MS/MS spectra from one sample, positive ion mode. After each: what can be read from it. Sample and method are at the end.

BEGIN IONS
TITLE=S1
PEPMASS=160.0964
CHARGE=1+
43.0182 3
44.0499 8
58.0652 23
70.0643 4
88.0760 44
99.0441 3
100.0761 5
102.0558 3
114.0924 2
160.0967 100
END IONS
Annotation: [M+H]+ of C7H13NO3. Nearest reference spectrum Betonicine, C[N+]1(C)CC(O)CC1C(=O)[O-]; the fit is partial, so an isomer is as likely. RT = 18.2 min.
Annotated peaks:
43.0182 = C2H3O+ (loss of C5H11NO2)
44.0499 = C2H6N+ (loss of C5H8O3)
58.0652 = C3H8N+ (loss of C4H6O3)
70.0643 = C4H8N+ (loss of C3H6O3)
88.0760 = C4H10NO+ (loss of C3H4O2)
100.0761 = C5H10NO+ (loss of C2H4O2)
102.0558 = C4H8NO2+ (loss of C3H6O)
160.0967 = precursor

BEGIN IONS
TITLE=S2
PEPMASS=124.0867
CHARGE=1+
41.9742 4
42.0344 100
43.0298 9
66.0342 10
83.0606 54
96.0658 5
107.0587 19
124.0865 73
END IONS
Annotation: Ion formula C6H10N3+; adduct and structure open. Estimated probability 1.00. RT = 18.4 min.
Annotated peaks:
42.0344 = C2H4N+ (loss of C4H6N2)
66.0342 = C4H4N+ (loss of C2H6N2)
83.0606 = C4H7N2+ (loss of C2H3N)
124.0865 = precursor

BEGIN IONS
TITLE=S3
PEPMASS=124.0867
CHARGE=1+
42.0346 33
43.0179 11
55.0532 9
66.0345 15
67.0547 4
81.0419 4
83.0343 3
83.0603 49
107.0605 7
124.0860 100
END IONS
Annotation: Ion formula C6H10N3+; adduct and structure open. Estimated probability 1.00. RT = 18.4 min.
Annotated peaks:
42.0346 = C2H4N+ (loss of C4H6N2)
55.0532 = C4H7+ (loss of C2H3N3)
66.0345 = C4H4N+ (loss of C2H6N2)
67.0547 = C5H7+ (loss of CH3N3)
83.0603 = C4H7N2+ (loss of C2H3N)
107.0605 = C6H7N2+ (loss of NH3)
124.0860 = precursor

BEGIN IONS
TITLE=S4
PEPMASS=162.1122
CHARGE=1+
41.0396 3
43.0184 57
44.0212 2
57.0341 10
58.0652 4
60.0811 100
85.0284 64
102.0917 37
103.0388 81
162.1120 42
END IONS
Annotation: Ion formula C7H16NO3+; adduct and structure open. Class: Organonitrogen compounds. Estimated probability 1.00. RT = 18.5 min.
Annotated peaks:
43.0184 = C2H3O+ (loss of C5H13NO2)
57.0341 = C3H5O+ (loss of C4H11NO2)
58.0652 = C3H8N+ (loss of C4H8O3)
60.0811 = C3H10N+ (loss of C4H6O3)
85.0284 = C4H5O2+ (loss of C3H11NO)
102.0917 = C5H12NO+ (loss of C2H4O2)
103.0388 = C4H7O3+ (loss of C3H9N)
162.1120 = precursor

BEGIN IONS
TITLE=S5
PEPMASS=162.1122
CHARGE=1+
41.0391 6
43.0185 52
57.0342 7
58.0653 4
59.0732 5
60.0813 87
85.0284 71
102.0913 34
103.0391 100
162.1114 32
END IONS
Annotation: Ion formula C7H16NO3+; adduct and structure open. Class: Organonitrogen compounds. Estimated probability 1.00. RT = 18.5 min.
Annotated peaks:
41.0391 = C3H5+ (loss of C4H11NO3)
43.0185 = C2H3O+ (loss of C5H13NO2)
57.0342 = C3H5O+ (loss of C4H11NO2)
60.0813 = C3H10N+ (loss of C4H6O3)
85.0284 = C4H5O2+ (loss of C3H11NO)
102.0913 = C5H12NO+ (loss of C2H4O2)
103.0391 = C4H7O3+ (loss of C3H9N)
162.1114 = precursor

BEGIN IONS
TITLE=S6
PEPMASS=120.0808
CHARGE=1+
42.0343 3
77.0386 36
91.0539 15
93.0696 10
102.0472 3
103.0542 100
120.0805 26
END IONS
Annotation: Ion formula C8H10N+; adduct and structure open. Estimated probability 1.00. RT = 18.6 min.
Annotated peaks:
77.0386 = C6H5+ (loss of C2H5N)
91.0539 = C7H7+ (loss of CH3N)
93.0696 = C7H9+ (loss of HCN)
103.0542 = C8H7+ (loss of NH3)
120.0805 = precursor

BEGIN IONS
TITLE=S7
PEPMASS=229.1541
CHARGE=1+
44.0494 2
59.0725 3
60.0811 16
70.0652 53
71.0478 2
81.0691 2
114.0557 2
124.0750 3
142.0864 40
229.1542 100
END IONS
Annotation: Ion formula C11H21N2O3+; adduct and structure open. Class: Carboxylic acids and derivatives. Estimated probability 0.99. RT = 18.7 min.
Chance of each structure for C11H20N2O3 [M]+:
Tmap, CC(C(=O)N1CCCC1C(=O)[O-])[N+](C)(C)C: 0.30
none of these: 0.70
Annotated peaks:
60.0811 = C3H10N+ (loss of C8H11NO3)
70.0652 = C4H8N+ (loss of C7H13NO3)
114.0557 = C5H8NO2+ (loss of C6H13NO)
124.0750 = C7H10NO+ (loss of C4H11NO2)
142.0864 = C7H12NO2+ (loss of C4H9NO)
229.1542 = precursor

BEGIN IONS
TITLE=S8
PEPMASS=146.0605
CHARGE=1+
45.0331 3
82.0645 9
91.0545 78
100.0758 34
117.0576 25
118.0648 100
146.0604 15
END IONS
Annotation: Ion formula C9H8NO+; adduct and structure open. Estimated probability 1.00. RT = 18.9 min.
Annotated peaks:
91.0545 = C7H7+ (loss of C2HNO)
117.0576 = C8H7N+•
118.0648 = C8H8N+ (loss of CO)
146.0604 = precursor

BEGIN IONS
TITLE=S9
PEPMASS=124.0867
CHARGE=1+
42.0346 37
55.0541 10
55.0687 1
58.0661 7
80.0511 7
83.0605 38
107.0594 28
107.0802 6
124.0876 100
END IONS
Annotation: Ion formula C6H10N3+; adduct and structure open. Estimated probability 1.00. RT = 18.9 min.
Annotated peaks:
42.0346 = C2H4N+ (loss of C4H6N2)
55.0541 = C4H7+ (loss of C2H3N3)
58.0661 = C3H8N+ (loss of C3H2N2)
83.0605 = C4H7N2+ (loss of C2H3N)
107.0594 = C6H7N2+ (loss of NH3)
124.0876 = precursor

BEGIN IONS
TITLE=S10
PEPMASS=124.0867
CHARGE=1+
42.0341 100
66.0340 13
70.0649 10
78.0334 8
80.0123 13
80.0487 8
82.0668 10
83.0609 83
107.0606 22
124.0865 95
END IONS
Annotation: Ion formula C6H10N3+; adduct and structure open. Estimated probability 1.00. RT = 19.0 min.
Annotated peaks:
42.0341 = C2H4N+ (loss of C4H6N2)
66.0340 = C4H4N+ (loss of C2H6N2)
70.0649 = C4H8N+ (loss of C2H2N2)
78.0334 = C5H4N+ (loss of CH6N2)
80.0487 = C5H6N+ (loss of CH4N2)
83.0609 = C4H7N2+ (loss of C2H3N)
107.0606 = C6H7N2+ (loss of NH3)
124.0865 = precursor

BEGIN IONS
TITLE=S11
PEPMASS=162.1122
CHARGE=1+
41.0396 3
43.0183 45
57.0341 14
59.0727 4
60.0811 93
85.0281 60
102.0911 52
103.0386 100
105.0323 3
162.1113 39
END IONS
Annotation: Ion formula C7H16NO3+; adduct and structure open. Class: Organonitrogen compounds. Estimated probability 1.00. RT = 19.1 min.
Annotated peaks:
43.0183 = C2H3O+ (loss of C5H13NO2)
57.0341 = C3H5O+ (loss of C4H11NO2)
60.0811 = C3H10N+ (loss of C4H6O3)
85.0281 = C4H5O2+ (loss of C3H11NO)
102.0911 = C5H12NO+ (loss of C2H4O2)
103.0386 = C4H7O3+ (loss of C3H9N)
162.1113 = precursor

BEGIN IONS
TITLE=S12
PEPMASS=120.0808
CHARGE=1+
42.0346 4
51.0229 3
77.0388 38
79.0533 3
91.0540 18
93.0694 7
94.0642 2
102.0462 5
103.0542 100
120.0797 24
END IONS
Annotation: Ion formula C8H10N+; adduct and structure open. Estimated probability 1.00. RT = 19.1 min.
Annotated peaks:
42.0346 = C2H4N+ (loss of C6H6)
77.0388 = C6H5+ (loss of C2H5N)
91.0540 = C7H7+ (loss of CH3N)
93.0694 = C7H9+ (loss of HCN)
103.0542 = C8H7+ (loss of NH3)
120.0797 = precursor

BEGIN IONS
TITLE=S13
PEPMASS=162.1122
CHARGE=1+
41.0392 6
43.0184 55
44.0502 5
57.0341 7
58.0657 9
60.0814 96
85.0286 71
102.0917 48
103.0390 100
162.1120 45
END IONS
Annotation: Ion formula C7H16NO3+; adduct and structure open. Class: Organonitrogen compounds. Estimated probability 1.00. RT = 19.1 min.
Annotated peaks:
41.0392 = C3H5+ (loss of C4H11NO3)
43.0184 = C2H3O+ (loss of C5H13NO2)
44.0502 = C2H6N+ (loss of C5H10O3)
57.0341 = C3H5O+ (loss of C4H11NO2)
58.0657 = C3H8N+ (loss of C4H8O3)
60.0814 = C3H10N+ (loss of C4H6O3)
85.0286 = C4H5O2+ (loss of C3H11NO)
102.0917 = C5H12NO+ (loss of C2H4O2)
103.0390 = C4H7O3+ (loss of C3H9N)
162.1120 = precursor

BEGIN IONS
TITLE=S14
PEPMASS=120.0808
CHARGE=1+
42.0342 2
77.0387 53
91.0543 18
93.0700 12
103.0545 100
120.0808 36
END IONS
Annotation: Ion formula C8H10N+; adduct and structure open. Estimated probability 1.00. RT = 19.1 min.
Annotated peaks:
77.0387 = C6H5+ (loss of C2H5N)
91.0543 = C7H7+ (loss of CH3N)
93.0700 = C7H9+ (loss of HCN)
103.0545 = C8H7+ (loss of NH3)
120.0808 = precursor

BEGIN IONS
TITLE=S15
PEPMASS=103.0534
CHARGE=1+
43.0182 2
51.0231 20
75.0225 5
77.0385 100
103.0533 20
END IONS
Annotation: Ion formula C8H7+; adduct and structure open. Estimated probability 0.91. RT = 19.2 min.
Annotated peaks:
51.0231 = C4H3+ (loss of C4H4)
77.0385 = C6H5+ (loss of C2H2)
103.0533 = precursor

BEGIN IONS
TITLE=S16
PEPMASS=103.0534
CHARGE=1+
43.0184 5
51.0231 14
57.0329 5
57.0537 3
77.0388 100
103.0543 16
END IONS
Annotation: Ion formula C8H7+; adduct and structure open. Estimated probability 0.91. RT = 19.3 min.
Annotated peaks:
51.0231 = C4H3+ (loss of C4H4)
77.0388 = C6H5+ (loss of C2H2)
103.0543 = precursor

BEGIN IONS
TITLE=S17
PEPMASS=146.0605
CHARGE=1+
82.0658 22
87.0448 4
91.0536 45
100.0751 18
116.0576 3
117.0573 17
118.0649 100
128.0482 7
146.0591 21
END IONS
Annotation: Ion formula C9H8NO+; adduct and structure open. Possibly formed in the source. Estimated probability 1.00. RT = 19.4 min.
Annotated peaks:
91.0536 = C7H7+ (loss of C2HNO)
117.0573 = C8H7N+•
118.0649 = C8H8N+ (loss of CO)
146.0591 = precursor

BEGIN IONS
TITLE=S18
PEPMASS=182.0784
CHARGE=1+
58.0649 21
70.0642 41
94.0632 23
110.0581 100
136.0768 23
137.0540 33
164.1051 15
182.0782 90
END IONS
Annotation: Ion formula C7H13NNaO3+; adduct and structure open. Estimated probability 0.92. RT = 19.5 min.
Annotated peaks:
58.0649 = C3H8N+ (loss of C4H5NaO3)
70.0642 = C4H8N+ (loss of C3H5NaO3)
94.0632 = C4H9NNa+ (loss of C3H4O3)
110.0581 = C4H9NNaO+ (loss of C3H4O2)
182.0782 = precursor

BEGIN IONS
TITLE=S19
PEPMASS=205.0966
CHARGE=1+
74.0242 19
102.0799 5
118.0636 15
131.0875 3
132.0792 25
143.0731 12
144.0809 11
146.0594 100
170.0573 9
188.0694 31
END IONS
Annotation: Level 2: Tryptophan | C11H12N2O2 | [M+H]+ | NC(Cc1c[nH]c2ccccc12)C(=O)O. Compound class: Organoheterocyclic compounds > Indoles and derivatives. RT = 19.5 min.
Annotated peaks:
74.0242 = C2H4NO2+ (loss of C9H9N)
143.0731 = C10H9N+•
144.0809 = C10H10N+ (loss of CH3NO2)
146.0594 = C9H8NO+ (loss of C2H5NO)
188.0694 = C11H10NO2+ (loss of NH3)

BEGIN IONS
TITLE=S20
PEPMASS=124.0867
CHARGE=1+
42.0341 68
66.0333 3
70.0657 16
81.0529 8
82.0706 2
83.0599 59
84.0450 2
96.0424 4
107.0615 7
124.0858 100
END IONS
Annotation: Ion formula C6H10N3+; adduct and structure open. Estimated probability 1.00. RT = 19.5 min.
Annotated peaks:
42.0341 = C2H4N+ (loss of C4H6N2)
66.0333 = C4H4N+ (loss of C2H6N2)
70.0657 = C4H8N+ (loss of C2H2N2)
83.0599 = C4H7N2+ (loss of C2H3N)
124.0858 = precursor

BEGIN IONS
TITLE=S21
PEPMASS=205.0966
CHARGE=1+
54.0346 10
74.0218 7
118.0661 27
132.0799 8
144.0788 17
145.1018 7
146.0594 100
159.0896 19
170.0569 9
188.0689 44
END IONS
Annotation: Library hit: Tryptophan; C11H12N2O2; [M+H]+; NC(Cc1c[nH]c2ccccc12)C(=O)O. (Indoles and derivatives). RT = 19.5 min.
Annotated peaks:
118.0661 = C8H8N+ (loss of C3H5NO2)
132.0799 = C9H10N+ (loss of C2H3NO2)
146.0594 = C9H8NO+ (loss of C2H5NO)

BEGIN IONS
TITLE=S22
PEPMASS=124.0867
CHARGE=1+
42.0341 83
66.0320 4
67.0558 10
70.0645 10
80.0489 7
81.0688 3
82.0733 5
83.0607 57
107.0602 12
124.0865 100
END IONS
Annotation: Ion formula C6H10N3+; adduct and structure open. Estimated probability 1.00. RT = 19.6 min.
Annotated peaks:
42.0341 = C2H4N+ (loss of C4H6N2)
70.0645 = C4H8N+ (loss of C2H2N2)
80.0489 = C5H6N+ (loss of CH4N2)
83.0607 = C4H7N2+ (loss of C2H3N)
107.0602 = C6H7N2+ (loss of NH3)
124.0865 = precursor

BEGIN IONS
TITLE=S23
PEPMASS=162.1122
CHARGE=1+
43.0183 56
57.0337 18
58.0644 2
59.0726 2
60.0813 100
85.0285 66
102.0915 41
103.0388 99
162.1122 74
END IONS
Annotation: Ion formula C7H16NO3+; adduct and structure open. Estimated probability 1.00. RT = 19.6 min.
Annotated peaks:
43.0183 = C2H3O+ (loss of C5H13NO2)
57.0337 = C3H5O+ (loss of C4H11NO2)
60.0813 = C3H10N+ (loss of C4H6O3)
85.0285 = C4H5O2+ (loss of C3H11NO)
102.0915 = C5H12NO+ (loss of C2H4O2)
103.0388 = C4H7O3+ (loss of C3H9N)
162.1122 = precursor

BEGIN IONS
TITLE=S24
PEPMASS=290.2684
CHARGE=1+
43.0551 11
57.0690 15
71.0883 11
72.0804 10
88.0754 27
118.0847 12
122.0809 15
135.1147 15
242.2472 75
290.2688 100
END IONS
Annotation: Ion formula C16H36NO3+; adduct and structure open. Class: Organonitrogen compounds. Estimated probability 0.99. RT = 19.7 min.
Chance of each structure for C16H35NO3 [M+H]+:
N,N-bis(2-hydroxyethyl)dodecan-1-amine oxide, CCCCCCCCCCCC[N+]([O-])(CCO)CCO: 0.52
none of these: 0.48
Annotated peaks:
43.0551 = C3H7+
57.0690 = C4H9+
72.0804 = C4H10N+
88.0754 = C4H10NO+
122.0809 = C4H12NO3+ (loss of C12H24)
242.2472 = C15H32NO+ (loss of CH4O2)
290.2688 = precursor

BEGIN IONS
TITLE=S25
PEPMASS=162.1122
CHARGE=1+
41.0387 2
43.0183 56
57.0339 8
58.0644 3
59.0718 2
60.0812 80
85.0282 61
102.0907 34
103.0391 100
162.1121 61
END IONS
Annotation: Ion formula C7H16NO3+; adduct and structure open. Class: Organonitrogen compounds. Estimated probability 1.00. RT = 19.7 min.
Annotated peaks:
43.0183 = C2H3O+ (loss of C5H13NO2)
57.0339 = C3H5O+ (loss of C4H11NO2)
60.0812 = C3H10N+ (loss of C4H6O3)
85.0282 = C4H5O2+ (loss of C3H11NO)
102.0907 = C5H12NO+ (loss of C2H4O2)
103.0391 = C4H7O3+ (loss of C3H9N)
162.1121 = precursor

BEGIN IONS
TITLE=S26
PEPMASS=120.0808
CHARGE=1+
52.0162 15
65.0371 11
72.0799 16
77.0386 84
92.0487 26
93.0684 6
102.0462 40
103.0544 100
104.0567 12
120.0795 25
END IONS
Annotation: Ion formula C8H10N+; adduct and structure open. Estimated probability 1.00. RT = 19.8 min.
Annotated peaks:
77.0386 = C6H5+ (loss of C2H5N)
92.0487 = C6H6N+ (loss of C2H4)
102.0462 = C8H6+•
103.0544 = C8H7+ (loss of NH3)
120.0795 = precursor

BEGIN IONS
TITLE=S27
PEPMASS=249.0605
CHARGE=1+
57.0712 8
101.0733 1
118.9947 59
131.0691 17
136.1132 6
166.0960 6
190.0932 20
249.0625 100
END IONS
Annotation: Not annotated. RT = 20.0 min

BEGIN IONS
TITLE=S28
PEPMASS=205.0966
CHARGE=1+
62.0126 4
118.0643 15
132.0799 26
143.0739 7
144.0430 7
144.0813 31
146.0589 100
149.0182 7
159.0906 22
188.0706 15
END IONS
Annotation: Neutral formula C11H12N2O2 ([M+H]+); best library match Tryptophan, SMILES NC(Cc1c[nH]c2ccccc12)C(=O)O. RT = 20.1 min.
Annotated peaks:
118.0643 = C8H8N+ (loss of C3H5NO2)
132.0799 = C9H10N+ (loss of C2H3NO2)
144.0813 = C10H10N+ (loss of CH3NO2)
159.0906 = C10H11N2+ tryptophan immonium
188.0706 = C11H10NO2+ (loss of NH3)

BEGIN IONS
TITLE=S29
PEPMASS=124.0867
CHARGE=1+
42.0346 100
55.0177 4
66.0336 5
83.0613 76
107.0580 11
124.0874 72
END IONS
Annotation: Ion formula C6H10N3+; adduct and structure open. Estimated probability 1.00. RT = 20.1 min.
Annotated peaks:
42.0346 = C2H4N+ (loss of C4H6N2)
66.0336 = C4H4N+ (loss of C2H6N2)
83.0613 = C4H7N2+ (loss of C2H3N)
124.0874 = precursor

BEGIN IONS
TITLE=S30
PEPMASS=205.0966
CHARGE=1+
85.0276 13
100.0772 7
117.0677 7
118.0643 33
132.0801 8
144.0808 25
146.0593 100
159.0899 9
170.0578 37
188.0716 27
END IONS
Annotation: Putatively Tryptophan (C11H12N2O2, [M+H]+): NC(Cc1c[nH]c2ccccc12)C(=O)O. Class: Organoheterocyclic compounds > Indoles and derivatives. RT = 20.1 min.
Annotated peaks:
118.0643 = C8H8N+ (loss of C3H5NO2)
132.0801 = C9H10N+ (loss of C2H3NO2)
144.0808 = C10H10N+ (loss of CH3NO2)
146.0593 = C9H8NO+ (loss of C2H5NO)
188.0716 = C11H10NO2+ (loss of NH3)

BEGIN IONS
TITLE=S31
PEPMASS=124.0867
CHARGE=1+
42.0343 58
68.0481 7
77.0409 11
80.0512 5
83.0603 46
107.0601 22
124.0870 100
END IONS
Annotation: Ion formula C6H10N3+; adduct and structure open. Estimated probability 1.00. RT = 20.1 min.
Annotated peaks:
42.0343 = C2H4N+ (loss of C4H6N2)
83.0603 = C4H7N2+ (loss of C2H3N)
107.0601 = C6H7N2+ (loss of NH3)
124.0870 = precursor

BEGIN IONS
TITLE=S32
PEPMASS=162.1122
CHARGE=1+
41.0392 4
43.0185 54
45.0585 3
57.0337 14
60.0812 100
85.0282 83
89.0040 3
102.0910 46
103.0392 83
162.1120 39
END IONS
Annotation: Ion formula C7H16NO3+; adduct and structure open. Estimated probability 1.00. RT = 20.2 min.
Annotated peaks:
43.0185 = C2H3O+ (loss of C5H13NO2)
57.0337 = C3H5O+ (loss of C4H11NO2)
60.0812 = C3H10N+ (loss of C4H6O3)
85.0282 = C4H5O2+ (loss of C3H11NO)
102.0910 = C5H12NO+ (loss of C2H4O2)
103.0392 = C4H7O3+ (loss of C3H9N)
162.1120 = precursor

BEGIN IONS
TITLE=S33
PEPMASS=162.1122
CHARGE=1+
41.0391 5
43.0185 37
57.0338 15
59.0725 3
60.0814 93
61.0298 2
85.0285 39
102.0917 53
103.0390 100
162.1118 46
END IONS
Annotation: Ion formula C7H16NO3+; adduct and structure open. Class: Organonitrogen compounds. Estimated probability 1.00. RT = 20.2 min.
Annotated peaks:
41.0391 = C3H5+ (loss of C4H11NO3)
43.0185 = C2H3O+ (loss of C5H13NO2)
57.0338 = C3H5O+ (loss of C4H11NO2)
60.0814 = C3H10N+ (loss of C4H6O3)
85.0285 = C4H5O2+ (loss of C3H11NO)
102.0917 = C5H12NO+ (loss of C2H4O2)
103.0390 = C4H7O3+ (loss of C3H9N)
162.1118 = precursor

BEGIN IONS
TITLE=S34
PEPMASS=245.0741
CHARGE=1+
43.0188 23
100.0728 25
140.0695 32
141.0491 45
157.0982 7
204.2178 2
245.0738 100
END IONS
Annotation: Unassigned. RT = 20.5 min

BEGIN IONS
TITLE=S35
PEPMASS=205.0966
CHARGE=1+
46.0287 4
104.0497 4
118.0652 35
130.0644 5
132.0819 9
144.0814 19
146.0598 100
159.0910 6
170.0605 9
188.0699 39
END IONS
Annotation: Level 2: Tryptophan | C11H12N2O2 | [M+H]+ | NC(Cc1c[nH]c2ccccc12)C(=O)O. RT = 20.6 min.
Annotated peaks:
118.0652 = C8H8N+ (loss of C3H5NO2)
130.0644 = C9H8N+ indolylmethyl (quinolinium)
144.0814 = C10H10N+ (loss of CH3NO2)
146.0598 = C9H8NO+ (loss of C2H5NO)
159.0910 = C10H11N2+ tryptophan immonium
170.0605 = C11H8NO+ (loss of H2O + NH3)
188.0699 = C11H10NO2+ (loss of NH3)

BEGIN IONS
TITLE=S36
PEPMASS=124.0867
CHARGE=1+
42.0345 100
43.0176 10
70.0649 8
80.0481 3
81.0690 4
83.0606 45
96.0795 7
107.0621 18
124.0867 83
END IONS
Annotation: Ion formula C6H10N3+; adduct and structure open. Estimated probability 1.00. RT = 20.7 min.
Annotated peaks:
42.0345 = C2H4N+ (loss of C4H6N2)
70.0649 = C4H8N+ (loss of C2H2N2)
83.0606 = C4H7N2+ (loss of C2H3N)
124.0867 = precursor

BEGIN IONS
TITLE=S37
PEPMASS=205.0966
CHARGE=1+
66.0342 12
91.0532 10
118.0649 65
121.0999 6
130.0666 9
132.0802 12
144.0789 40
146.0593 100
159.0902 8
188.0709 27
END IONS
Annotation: C11H12N2O2, seen as [M+H]+. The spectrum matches Tryptophan, NC(Cc1c[nH]c2ccccc12)C(=O)O (MSI level 2). Stereochemistry is not determined. RT = 20.7 min.
Annotated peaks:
91.0532 = C7H7+ (loss of C4H6N2O2)
118.0649 = C8H8N+ (loss of C3H5NO2)
132.0802 = C9H10N+ (loss of C2H3NO2)
146.0593 = C9H8NO+ (loss of C2H5NO)
188.0709 = C11H10NO2+ (loss of NH3)

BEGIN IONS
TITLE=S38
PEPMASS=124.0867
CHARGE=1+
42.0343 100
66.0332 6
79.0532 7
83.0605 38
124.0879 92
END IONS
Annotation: Ion formula C6H10N3+; adduct and structure open. Estimated probability 0.98. RT = 20.7 min.
Annotated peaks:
42.0343 = C2H4N+ (loss of C4H6N2)
66.0332 = C4H4N+ (loss of C2H6N2)
83.0605 = C4H7N2+ (loss of C2H3N)
124.0879 = precursor

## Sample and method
Sample origin: Homo sapiens
Instrument: 6545 Q-TOF LC/MS
Dose: 15 uL injection
Dataset: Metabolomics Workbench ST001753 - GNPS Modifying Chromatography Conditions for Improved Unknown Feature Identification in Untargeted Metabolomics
Tags: GNPS
